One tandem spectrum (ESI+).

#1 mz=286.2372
m/z 62.0607,"100" [C2H8NO+] | 67.0549,"5" [C5H7+] | 71.0862,"7" [C5H11+] | 81.0701,"4" [C6H9+] | 82.9526,"4" | 86.0970,"5" | 92.0367,"4" | 95.0858,"5" [C7H11+] | 99.0805,"9" [C6H11O+] | 109.1013,"6" [C8H13+] | 189.1642,"4" | 268.2270,"27" [C16H30NO2+] | 268.2630,"7" | 269.2114,"17" [C16H29O3+].
Assignment: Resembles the [M+H]+ spectrum of N-lauroylethanolamine (CCCCCCCCCCCC(=O)NCCO, m/z 244.2271); the precursor differs by +C2H2O. Formula C16H31NO3, [M+H]+. The link is tentative. tR 12.2 min.

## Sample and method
Organism or sample type: Caenorhabditis elegans
Acquired on: Q Exactive HF
Study design: Comparative metabolomics of C. elegans mutants lacking lysosome-related organelles (glo-1) or carboxylesterases (cest genes) against wild type, to find which modular ascarosides and glucosides depend on them. Worm body (endo) and spent medium (exo) extracts were analysed.
Sample metadata: genotype: wild type (N2); method: MS2 acquisition: top5; material: spent medium (exo-metabolome)
Project: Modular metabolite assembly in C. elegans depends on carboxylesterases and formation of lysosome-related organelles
